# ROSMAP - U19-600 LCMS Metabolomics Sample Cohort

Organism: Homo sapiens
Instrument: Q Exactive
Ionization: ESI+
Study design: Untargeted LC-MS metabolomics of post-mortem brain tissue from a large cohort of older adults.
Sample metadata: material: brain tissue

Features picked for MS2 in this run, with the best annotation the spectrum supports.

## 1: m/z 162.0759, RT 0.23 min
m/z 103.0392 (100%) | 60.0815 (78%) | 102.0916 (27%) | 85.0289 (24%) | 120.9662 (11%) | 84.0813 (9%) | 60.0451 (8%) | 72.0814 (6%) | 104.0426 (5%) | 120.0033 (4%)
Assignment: Ion formula C6H12NO4+; adduct and structure open.
Chance of each structure for C6H11NO4 [M+H]+: 3-aminoadipic acid, NC(CCC(=O)O)CC(=O)O, p=5%; Aminoadipate, NC(CCCC(=O)O)C(=O)O, p=4%; 6-amino-4-hydroxy-6-oxohexanoic acid, NC(=O)CC(O)CCC(=O)O, p=4%; other, p=87%

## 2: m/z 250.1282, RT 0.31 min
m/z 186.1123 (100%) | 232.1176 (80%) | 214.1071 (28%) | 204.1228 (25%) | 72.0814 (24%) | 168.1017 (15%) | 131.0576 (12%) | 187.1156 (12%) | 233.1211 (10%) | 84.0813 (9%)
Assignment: Likely formula C10H19NO6 ([M+H]+, ion C10H20NO6+).
Chance of each structure for C10H19NO6 [M+H]+: CC(C)C(NCC(=O)C(O)C(O)CO)C(=O)O, p=23%; CC(C)C(NCC1(O)OCC(O)C1O)C(=O)O (in silico), p=4%; O=C(O)C1CCCN1CC(O)C(O)C(O)CO, p=4%; other, p=69%

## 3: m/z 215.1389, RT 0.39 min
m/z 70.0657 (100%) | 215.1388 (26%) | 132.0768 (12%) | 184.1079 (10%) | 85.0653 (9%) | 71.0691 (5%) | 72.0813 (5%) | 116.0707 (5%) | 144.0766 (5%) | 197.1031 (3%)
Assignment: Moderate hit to H-Pro-Val-OH, CC(C)C(NC(=O)C1CCCN1)C(=O)O; C10H18N2O3 as [M+H]+. The formula is firmer than the structure.

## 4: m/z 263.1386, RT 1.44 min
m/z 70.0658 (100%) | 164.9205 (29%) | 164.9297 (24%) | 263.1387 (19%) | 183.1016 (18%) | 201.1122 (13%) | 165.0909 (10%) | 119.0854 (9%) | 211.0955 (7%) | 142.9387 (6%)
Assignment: Likely formula C14H18N2O3 ([M+H]+, ion C14H19N2O3+).
Chance of each structure for C14H18N2O3 [M+H]+: Prolylyphenylalanine, O=C(O)C(Cc1ccccc1)NC(=O)C1CCCN1, p=43%; other, p=57%

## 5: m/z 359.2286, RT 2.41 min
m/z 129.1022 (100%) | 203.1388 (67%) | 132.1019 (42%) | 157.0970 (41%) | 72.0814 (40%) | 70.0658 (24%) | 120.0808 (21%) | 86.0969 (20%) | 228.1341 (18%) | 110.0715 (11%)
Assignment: Likely formula C16H30N4O5 ([M+H]+, ion C16H31N4O5+). Class: Polypeptides.
Chance of each structure for C16H30N4O5 [M+H]+: CCC(C)C(NC(=O)C(C)NC(=O)C(NC(=O)CN)C(C)C)C(=O)O (in silico), p=13%; other, p=87%
